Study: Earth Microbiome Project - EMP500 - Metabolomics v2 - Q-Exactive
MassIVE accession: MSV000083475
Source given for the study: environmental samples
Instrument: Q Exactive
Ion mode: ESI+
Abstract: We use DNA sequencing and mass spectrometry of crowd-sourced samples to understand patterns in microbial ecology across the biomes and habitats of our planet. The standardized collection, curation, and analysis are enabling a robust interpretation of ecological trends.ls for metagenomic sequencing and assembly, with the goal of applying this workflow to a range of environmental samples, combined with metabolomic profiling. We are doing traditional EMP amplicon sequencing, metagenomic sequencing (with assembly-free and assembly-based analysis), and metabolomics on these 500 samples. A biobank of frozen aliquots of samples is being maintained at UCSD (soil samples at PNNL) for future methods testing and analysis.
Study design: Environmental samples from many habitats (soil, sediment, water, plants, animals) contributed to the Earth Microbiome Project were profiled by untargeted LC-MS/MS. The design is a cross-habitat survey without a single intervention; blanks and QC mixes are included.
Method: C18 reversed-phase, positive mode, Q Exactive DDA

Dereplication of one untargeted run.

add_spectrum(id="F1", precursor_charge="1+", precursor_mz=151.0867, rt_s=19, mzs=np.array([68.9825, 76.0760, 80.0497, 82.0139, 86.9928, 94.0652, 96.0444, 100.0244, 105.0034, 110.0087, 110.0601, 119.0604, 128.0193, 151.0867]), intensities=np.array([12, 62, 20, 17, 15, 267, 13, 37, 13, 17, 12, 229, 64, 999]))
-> Ion formula C8H11N2O+; adduct and structure open.
Peak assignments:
- m/z 80.0497 C5H6N+
- m/z 94.0652 C6H8N+
- m/z 96.0444 C5H6NO+
- m/z 110.0601 C6H8NO+
- m/z 119.0604 C7H7N2+
- m/z 151.0867 precursor

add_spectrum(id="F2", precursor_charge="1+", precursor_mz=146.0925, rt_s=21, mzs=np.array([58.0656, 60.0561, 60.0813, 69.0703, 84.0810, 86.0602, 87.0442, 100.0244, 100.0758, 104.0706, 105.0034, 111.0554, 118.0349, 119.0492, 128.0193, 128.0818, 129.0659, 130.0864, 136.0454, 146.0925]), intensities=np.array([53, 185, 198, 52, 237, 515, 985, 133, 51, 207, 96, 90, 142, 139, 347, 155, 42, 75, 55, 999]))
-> C5H12N3O2+; most likely C5H11N3O2 as [M+H]+. No structure assigned.
Peak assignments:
- m/z 58.0656 C3H8N+
- m/z 60.0813 C3H10N+
- m/z 86.0602 C4H8NO+
- m/z 87.0442 C4H7O2+
- m/z 104.0706 C4H10NO2+
- m/z 111.0554 C5H7N2O+
- m/z 128.0818 C5H10N3O+
- m/z 129.0659 C5H9N2O2+
- m/z 146.0925 precursor
Structure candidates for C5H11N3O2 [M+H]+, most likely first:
- 4-guanidinobutanoic acid, NC(N)=NCCCC(=O)O 28%
- 4-(hydrazinylmethylideneamino)butanoic acid, NN=CNCCCC(=O)O 17%
- something else 55%

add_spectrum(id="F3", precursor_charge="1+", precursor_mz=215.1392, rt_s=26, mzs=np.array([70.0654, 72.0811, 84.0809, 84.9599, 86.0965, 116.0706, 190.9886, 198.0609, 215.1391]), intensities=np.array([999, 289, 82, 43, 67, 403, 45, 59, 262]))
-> C10H19N2O3+; most likely C10H18N2O3 as [M+H]+. No structure assigned. Likely class: Carboxylic acids and derivatives.
Peak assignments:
- m/z 70.0654 C4H8N+
- m/z 72.0811 C4H10N+
- m/z 84.0809 C5H10N+
- m/z 86.0965 C5H12N+
- m/z 116.0706 C5H10NO2+
- m/z 215.1391 precursor

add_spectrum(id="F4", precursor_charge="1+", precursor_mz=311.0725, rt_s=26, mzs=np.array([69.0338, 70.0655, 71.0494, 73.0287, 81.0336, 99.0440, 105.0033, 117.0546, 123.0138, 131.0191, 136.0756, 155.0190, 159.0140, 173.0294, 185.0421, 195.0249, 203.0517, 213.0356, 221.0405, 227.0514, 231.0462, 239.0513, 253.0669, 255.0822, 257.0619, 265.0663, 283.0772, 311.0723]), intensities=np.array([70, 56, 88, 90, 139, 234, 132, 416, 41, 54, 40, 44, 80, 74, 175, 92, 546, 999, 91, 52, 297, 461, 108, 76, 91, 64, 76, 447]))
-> Level 4: C9H14N2O10 | [M+H]+.
Peak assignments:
- m/z 69.0338 C4H5O+
- m/z 70.0655 C4H8N+
- m/z 71.0494 C4H7O+
- m/z 73.0287 C3H5O2+
- m/z 81.0336 C5H5O+
- m/z 99.0440 C5H7O2+
- m/z 117.0546 C5H9O3+
- m/z 136.0756 C8H10NO+
- m/z 155.0190 C3H7O7+
- m/z 159.0140 C2H7O8+
- m/z 173.0294 C3H9O8+
- m/z 195.0249 C4H7N2O7+
- m/z 203.0517 C3H11N2O8+
- m/z 213.0356 C4H9N2O8+
- m/z 221.0405 C6H9N2O7+
- m/z 227.0514 C5H11N2O8+
- m/z 231.0462 C4H11N2O9+
- m/z 239.0513 C6H11N2O8+
- m/z 253.0669 C7H13N2O8+
- m/z 255.0822 C7H15N2O8+
- m/z 257.0619 C6H13N2O9+
- m/z 265.0663 C8H13N2O8+
- m/z 283.0772 C8H15N2O9+
- m/z 311.0723 precursor

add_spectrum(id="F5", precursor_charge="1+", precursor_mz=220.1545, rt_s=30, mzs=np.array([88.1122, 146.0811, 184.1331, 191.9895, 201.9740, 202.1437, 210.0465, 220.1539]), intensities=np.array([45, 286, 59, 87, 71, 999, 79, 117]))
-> C10H22NO4+; most likely C10H21NO4 as [M+H]+. No structure assigned.
Peak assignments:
- m/z 88.1122 C5H14N+
- m/z 146.0811 C6H12NO3+
- m/z 184.1331 C10H18NO2+
- m/z 202.1437 C10H20NO3+
- m/z 220.1539 precursor

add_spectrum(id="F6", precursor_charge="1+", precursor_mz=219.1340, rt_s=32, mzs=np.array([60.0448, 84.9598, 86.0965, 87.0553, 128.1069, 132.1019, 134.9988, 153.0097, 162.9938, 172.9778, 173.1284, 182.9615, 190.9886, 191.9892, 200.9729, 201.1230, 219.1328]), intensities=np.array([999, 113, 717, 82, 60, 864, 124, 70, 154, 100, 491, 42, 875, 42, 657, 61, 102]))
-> C9H19N2O4+; most likely C9H18N2O4 as [M+H]+. No structure assigned. Likely class: Carboxylic acids and derivatives.
Peak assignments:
- m/z 60.0448 C2H6NO+
- m/z 86.0965 C5H12N+
- m/z 87.0553 C3H7N2O+
- m/z 128.1069 C7H14NO+
- m/z 132.1019 C6H14NO2+
- m/z 173.1284 C8H17N2O2+
- m/z 201.1230 C9H17N2O3+
- m/z 219.1328 precursor
Structure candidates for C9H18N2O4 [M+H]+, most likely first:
- Serylleucine, CC(C)CC(NC(=O)C(N)CO)C(=O)O 12%
- Ser-Ile, CCC(C)C(NC(=O)C(N)CO)C(=O)O 9%
- something else 79%

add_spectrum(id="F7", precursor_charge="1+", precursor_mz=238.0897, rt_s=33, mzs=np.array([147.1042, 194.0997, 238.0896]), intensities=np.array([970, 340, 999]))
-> Formula only (level 4): C12H15NO2S, [M+H]+.
Peak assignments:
- m/z 147.1042 C10H13N+•
- m/z 194.0997 C11H16NS+
- m/z 238.0896 precursor

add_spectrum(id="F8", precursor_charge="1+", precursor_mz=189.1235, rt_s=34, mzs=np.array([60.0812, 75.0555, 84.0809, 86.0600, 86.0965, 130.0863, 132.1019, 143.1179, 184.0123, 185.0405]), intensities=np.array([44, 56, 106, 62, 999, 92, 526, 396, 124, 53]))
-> C8H17N2O3+; most likely C8H16N2O3 as [M+H]+. No structure assigned. Likely class: Carboxylic acids and derivatives.
Peak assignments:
- m/z 60.0812 C3H10N+
- m/z 75.0555 C2H7N2O+
- m/z 84.0809 C5H10N+
- m/z 86.0600 C4H8NO+
- m/z 86.0965 C5H12N+
- m/z 130.0863 C6H12NO2+
- m/z 132.1019 C6H14NO2+
- m/z 143.1179 C7H15N2O+
Structure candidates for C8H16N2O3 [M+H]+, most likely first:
- Gly-Ile, CCC(C)C(NC(=O)CN)C(=O)O 15%
- Gly-Leu, CC(C)CC(NC(=O)CN)C(=O)O 12%
- something else 73%

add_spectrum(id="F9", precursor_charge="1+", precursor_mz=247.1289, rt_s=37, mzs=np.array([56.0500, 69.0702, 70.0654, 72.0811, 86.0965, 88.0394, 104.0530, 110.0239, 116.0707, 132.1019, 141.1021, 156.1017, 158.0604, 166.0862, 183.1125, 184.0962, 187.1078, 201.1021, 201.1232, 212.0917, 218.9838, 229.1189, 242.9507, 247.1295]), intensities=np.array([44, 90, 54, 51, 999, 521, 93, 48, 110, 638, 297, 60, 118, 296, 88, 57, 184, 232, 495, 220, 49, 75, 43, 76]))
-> Tentative: aspartylleucine (C10H18N2O5, [M+H]+), CC(C)CC(NC(=O)C(N)CC(=O)O)C(=O)O, or a close isomer. Belongs to Carboxylic acids and derivatives.
Peak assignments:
- m/z 56.0500 C3H6N+
- m/z 69.0702 C5H9+
- m/z 70.0654 C4H8N+
- m/z 72.0811 C4H10N+
- m/z 86.0965 C5H12N+
- m/z 88.0394 C3H6NO2+
- m/z 110.0239 C5H4NO2+
- m/z 116.0707 C5H10NO2+
- m/z 132.1019 C6H14NO2+
- m/z 141.1021 C7H13N2O+
- m/z 156.1017 C8H14NO2+
- m/z 166.0862 C9H12NO2+
- m/z 183.1125 C9H15N2O2+
- m/z 184.0962 C9H14NO3+
- m/z 187.1078 C8H15N2O3+
- m/z 201.1232 C9H17N2O3+
- m/z 212.0917 C10H14NO4+
- m/z 229.1189 C10H17N2O4+
- m/z 247.1295 precursor

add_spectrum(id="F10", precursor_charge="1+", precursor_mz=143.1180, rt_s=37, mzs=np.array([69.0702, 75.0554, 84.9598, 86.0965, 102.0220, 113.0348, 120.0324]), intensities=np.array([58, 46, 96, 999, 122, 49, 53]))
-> Ion formula C7H15N2O+; adduct and structure open.
Peak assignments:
- m/z 69.0702 C5H9+
- m/z 75.0554 C2H7N2O+
- m/z 86.0965 C5H12N+

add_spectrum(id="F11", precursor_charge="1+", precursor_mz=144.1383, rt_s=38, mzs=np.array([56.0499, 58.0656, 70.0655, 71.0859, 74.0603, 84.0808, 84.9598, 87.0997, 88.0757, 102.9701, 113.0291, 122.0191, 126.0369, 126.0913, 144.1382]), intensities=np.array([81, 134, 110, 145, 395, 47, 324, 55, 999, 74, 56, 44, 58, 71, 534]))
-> C8H18NO+; most likely C8H17NO as [M+H]+. No structure assigned.
Peak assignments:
- m/z 56.0499 C3H6N+
- m/z 58.0656 C3H8N+
- m/z 70.0655 C4H8N+
- m/z 71.0859 C5H11+
- m/z 74.0603 C3H8NO+
- m/z 84.0808 C5H10N+
- m/z 88.0757 C4H10NO+
- m/z 144.1382 precursor

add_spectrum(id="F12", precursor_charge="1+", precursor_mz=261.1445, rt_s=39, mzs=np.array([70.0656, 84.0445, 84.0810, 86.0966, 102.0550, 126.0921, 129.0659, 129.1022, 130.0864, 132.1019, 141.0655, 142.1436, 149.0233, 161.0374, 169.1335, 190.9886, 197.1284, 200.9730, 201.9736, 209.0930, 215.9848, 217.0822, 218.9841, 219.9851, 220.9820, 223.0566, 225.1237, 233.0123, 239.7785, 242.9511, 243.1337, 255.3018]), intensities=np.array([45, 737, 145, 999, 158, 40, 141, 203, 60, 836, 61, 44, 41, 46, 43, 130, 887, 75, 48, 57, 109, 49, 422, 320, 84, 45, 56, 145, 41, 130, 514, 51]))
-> C11H21N2O5+; most likely C11H20N2O5 as [M+H]+. No structure assigned. Likely class: Carboxylic acids and derivatives.
Peak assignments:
- m/z 70.0656 C4H8N+
- m/z 84.0445 C4H6NO+
- m/z 84.0810 C5H10N+
- m/z 86.0966 C5H12N+
- m/z 102.0550 C4H8NO2+
- m/z 126.0921 C7H12NO+
- m/z 129.0659 C5H9N2O2+
- m/z 129.1022 C6H13N2O+
- m/z 130.0864 C6H12NO2+
- m/z 132.1019 C6H14NO2+
- m/z 141.0655 C6H9N2O2+
- m/z 169.1335 C9H17N2O+
- m/z 197.1284 C10H17N2O2+
- m/z 209.0930 C10H13N2O3+
- m/z 217.0822 C8H13N2O5+
- m/z 225.1237 C11H17N2O3+
- m/z 243.1337 C11H19N2O4+
Structure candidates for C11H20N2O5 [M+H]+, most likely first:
- Glu-Leu, CC(C)CC(NC(=O)C(N)CCC(=O)O)C(=O)O 50%
- glutamylisoleucine, CCC(C)C(NC(=O)C(N)CCC(=O)O)C(=O)O 4%
- something else 46%

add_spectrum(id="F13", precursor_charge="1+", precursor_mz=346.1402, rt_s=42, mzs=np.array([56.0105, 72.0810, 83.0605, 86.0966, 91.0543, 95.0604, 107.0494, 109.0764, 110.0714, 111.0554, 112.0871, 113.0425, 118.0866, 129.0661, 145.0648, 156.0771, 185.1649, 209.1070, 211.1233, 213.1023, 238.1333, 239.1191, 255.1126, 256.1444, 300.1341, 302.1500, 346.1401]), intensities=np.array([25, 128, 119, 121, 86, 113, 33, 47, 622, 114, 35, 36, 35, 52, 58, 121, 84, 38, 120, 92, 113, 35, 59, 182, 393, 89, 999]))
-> C17H20N3O5+; most likely C17H19N3O5 as [M+H]+. No structure assigned. Likely class: Carboxylic acids and derivatives.
Peak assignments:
- m/z 72.0810 C4H10N+
- m/z 83.0605 C4H7N2+
- m/z 86.0966 C5H12N+
- m/z 91.0543 C7H7+
- m/z 95.0604 C5H7N2+
- m/z 107.0494 C7H7O+
- m/z 109.0764 C6H9N2+
- m/z 110.0714 C5H8N3+
- m/z 111.0554 C5H7N2O+
- m/z 112.0871 C5H10N3+
- m/z 118.0866 C5H12NO2+
- m/z 129.0661 C5H9N2O2+
- m/z 145.0648 C10H9O+
- m/z 156.0771 C6H10N3O2+
- m/z 209.1070 C14H13N2+
- m/z 211.1233 C14H15N2+
- m/z 213.1023 C13H13N2O+
- m/z 238.1333 C15H16N3+
- m/z 255.1126 C15H15N2O2+
- m/z 256.1444 C15H18N3O+
- m/z 300.1341 C16H18N3O3+
- m/z 302.1500 C16H20N3O3+
- m/z 346.1401 precursor

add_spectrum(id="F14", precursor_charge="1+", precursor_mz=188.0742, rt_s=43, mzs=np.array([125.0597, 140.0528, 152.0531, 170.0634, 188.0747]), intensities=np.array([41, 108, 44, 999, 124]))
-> Ion formula C8H14NO2S+; adduct and structure open.
Peak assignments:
- m/z 125.0597 C7H9O2+
- m/z 140.0528 C7H10NS+
- m/z 152.0531 C8H10NS+
- m/z 170.0634 C8H12NOS+
- m/z 188.0747 precursor

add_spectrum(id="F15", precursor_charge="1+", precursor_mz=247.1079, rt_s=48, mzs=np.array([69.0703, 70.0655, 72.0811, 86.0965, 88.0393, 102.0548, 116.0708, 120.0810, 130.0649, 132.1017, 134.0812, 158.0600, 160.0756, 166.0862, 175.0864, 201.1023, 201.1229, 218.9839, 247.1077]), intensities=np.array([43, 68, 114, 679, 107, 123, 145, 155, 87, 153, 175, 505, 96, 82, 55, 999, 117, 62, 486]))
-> C13H15N2O3+; most likely C13H14N2O3 as [M+H]+. No structure assigned. Likely class: Carboxylic acids and derivatives.
Peak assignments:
- m/z 69.0703 C5H9+
- m/z 70.0655 C4H8N+
- m/z 72.0811 C4H10N+
- m/z 88.0393 C3H6NO2+
- m/z 102.0548 C4H8NO2+
- m/z 116.0708 C5H10NO2+
- m/z 120.0810 C8H10N+
- m/z 130.0649 C9H8N+
- m/z 158.0600 C10H8NO+
- m/z 160.0756 C10H10NO+
- m/z 166.0862 C9H12NO2+
- m/z 175.0864 C10H11N2O+
- m/z 201.1023 C12H13N2O+
- m/z 247.1077 precursor
Structure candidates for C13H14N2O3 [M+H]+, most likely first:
- CC1NC(C(=O)O)CC12C(=O)Nc1ccccc12 (in silico) 13%
- something else 87%

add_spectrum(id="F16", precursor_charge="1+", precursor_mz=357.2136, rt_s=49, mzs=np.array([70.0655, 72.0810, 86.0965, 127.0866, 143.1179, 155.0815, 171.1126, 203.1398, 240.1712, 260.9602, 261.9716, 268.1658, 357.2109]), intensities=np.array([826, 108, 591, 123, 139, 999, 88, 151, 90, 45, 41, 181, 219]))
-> C16H29N4O5+; most likely C16H28N4O5 as [M+H]+. No structure assigned. Likely class: Polypeptides.
Peak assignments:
- m/z 70.0655 C4H8N+
- m/z 72.0810 C4H10N+
- m/z 86.0965 C5H12N+
- m/z 127.0866 C6H11N2O+
- m/z 143.1179 C7H15N2O+
- m/z 155.0815 C7H11N2O2+
- m/z 171.1126 C8H15N2O2+
- m/z 203.1398 C9H19N2O3+
- m/z 240.1712 C12H22N3O2+
- m/z 268.1658 C13H22N3O3+
- m/z 357.2109 precursor
Structure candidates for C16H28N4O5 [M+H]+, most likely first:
- CCC(C)C(NC(=O)CNC(=O)C1CCCN1)C(=O)NC(C)C(=O)O (in silico) 8%
- CC(C)CC(NC(=O)CNC(=O)C1CCCN1)C(=O)NC(C)C(=O)O (in silico) 3%
- something else 89%

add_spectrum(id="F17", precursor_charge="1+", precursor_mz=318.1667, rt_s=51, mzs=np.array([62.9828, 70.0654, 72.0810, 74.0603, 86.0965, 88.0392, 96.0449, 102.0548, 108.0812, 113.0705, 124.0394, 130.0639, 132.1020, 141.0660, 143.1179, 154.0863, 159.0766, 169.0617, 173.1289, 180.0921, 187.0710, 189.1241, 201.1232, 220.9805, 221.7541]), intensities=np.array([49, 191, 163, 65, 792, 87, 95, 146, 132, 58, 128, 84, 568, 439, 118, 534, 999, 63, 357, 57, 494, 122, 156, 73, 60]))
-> C13H24N3O6+; most likely C13H23N3O6 as [M+H]+. No structure assigned.
Peak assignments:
- m/z 70.0654 C4H8N+
- m/z 72.0810 C4H10N+
- m/z 74.0603 C3H8NO+
- m/z 86.0965 C5H12N+
- m/z 88.0392 C3H6NO2+
- m/z 96.0449 C5H6NO+
- m/z 102.0548 C4H8NO2+
- m/z 108.0812 C7H10N+
- m/z 113.0705 C5H9N2O+
- m/z 124.0394 C6H6NO2+
- m/z 132.1020 C6H14NO2+
- m/z 141.0660 C6H9N2O2+
- m/z 143.1179 C7H15N2O+
- m/z 154.0863 C8H12NO2+
- m/z 159.0766 C6H11N2O3+
- m/z 169.0617 C7H9N2O3+
- m/z 173.1289 C8H17N2O2+
- m/z 187.0710 C7H11N2O4+
- m/z 189.1241 C8H17N2O3+
- m/z 201.1232 C9H17N2O3+

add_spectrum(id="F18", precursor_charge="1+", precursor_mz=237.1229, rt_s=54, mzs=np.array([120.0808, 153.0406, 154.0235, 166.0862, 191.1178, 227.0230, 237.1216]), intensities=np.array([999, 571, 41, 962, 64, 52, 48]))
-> C12H17N2O3+; most likely C12H16N2O3 as [M+H]+. No structure assigned. Likely class: Carboxylic acids and derivatives.
Peak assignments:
- m/z 120.0808 C8H10N+
- m/z 166.0862 C9H12NO2+
- m/z 191.1178 C11H15N2O+
- m/z 237.1216 precursor
Structure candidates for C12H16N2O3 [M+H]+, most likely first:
- Ala-phe, CC(N)C(=O)NC(Cc1ccccc1)C(=O)O 29%
- something else 71%
